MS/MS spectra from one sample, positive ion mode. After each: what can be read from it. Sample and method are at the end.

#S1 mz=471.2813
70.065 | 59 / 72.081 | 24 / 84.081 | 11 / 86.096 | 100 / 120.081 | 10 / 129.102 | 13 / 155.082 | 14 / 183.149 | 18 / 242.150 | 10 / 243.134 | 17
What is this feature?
Likely formula C22H38N4O7 ([M+H]+, ion C22H39N4O7+). Observed at 2.8 min.
Assigned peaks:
  243.134 C11H19N2O4+
  242.150 C11H20N3O3+
  183.149 C10H19N2O+
  155.082 C7H11N2O2+
  129.102 C6H13N2O+
  120.081 C8H10N+
  86.096 C5H12N+
  84.081 C5H10N+
  72.081 C4H10N+
  70.065 C4H8N+

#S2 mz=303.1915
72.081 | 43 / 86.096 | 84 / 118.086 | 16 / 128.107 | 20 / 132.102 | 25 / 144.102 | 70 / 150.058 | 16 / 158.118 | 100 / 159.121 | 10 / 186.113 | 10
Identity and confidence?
Likely formula C14H26N2O5 ([M+H]+, ion C14H27N2O5+). Observed at 2.8 min.
Assigned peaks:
  186.113 C9H16NO3+
  158.118 C8H16NO2+
  144.102 C7H14NO2+
  132.102 C6H14NO2+
  128.107 C7H14NO+
  118.086 C5H12NO2+
  86.096 C5H12N+
  72.081 C4H10N+

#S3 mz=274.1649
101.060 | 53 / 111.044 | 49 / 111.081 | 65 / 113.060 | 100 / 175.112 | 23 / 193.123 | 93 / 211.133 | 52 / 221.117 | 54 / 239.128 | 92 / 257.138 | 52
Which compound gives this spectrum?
The ion is C13H24NO5+. Observed at 2.9 min.
Assigned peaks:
  257.138 C13H21O5+
  239.128 C13H19O4+
  221.117 C13H17O3+
  211.133 C12H19O3+
  193.123 C12H17O2+
  175.112 C12H15O+
  113.060 C6H9O2+
  111.081 C7H11O+
  111.044 C6H7O2+
  101.060 C5H9O2+

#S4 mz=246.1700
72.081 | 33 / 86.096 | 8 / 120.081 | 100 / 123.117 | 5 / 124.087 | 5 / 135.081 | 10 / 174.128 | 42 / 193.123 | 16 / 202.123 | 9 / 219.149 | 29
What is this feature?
The ion is C12H24NO4+. Observed at 3.0 min.
Assigned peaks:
  193.123 C12H17O2+
  174.128 C12H16N+
  135.081 C9H11O+
  123.117 C9H15+

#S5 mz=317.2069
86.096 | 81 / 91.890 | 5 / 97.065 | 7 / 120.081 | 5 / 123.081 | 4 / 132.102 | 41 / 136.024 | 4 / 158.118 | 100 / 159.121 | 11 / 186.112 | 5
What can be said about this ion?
Likely formula C15H28N2O5 ([M+H]+, ion C15H29N2O5+). Observed at 3.1 min.
Assigned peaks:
  186.112 C9H16NO3+
  158.118 C8H16NO2+
  132.102 C6H14NO2+
  123.081 C8H11O+
  120.081 C8H10N+
  97.065 C6H9O+
  86.096 C5H12N+

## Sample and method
Organism or sample type: Streptococcus mitis
Instrument: Q Exactive
Preparation in this study: Bacterial cultures extracted from growth medium, analysed by untargeted LC-MS/MS on a Q Exactive.
Time: 72 h
Treatment: no bile acids (control)
Material: bacterial culture
Strain: G000027165 | Streptococcus mitis bv2 F0392
Title: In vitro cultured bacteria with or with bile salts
Tags: Bile acids, Mono-culture
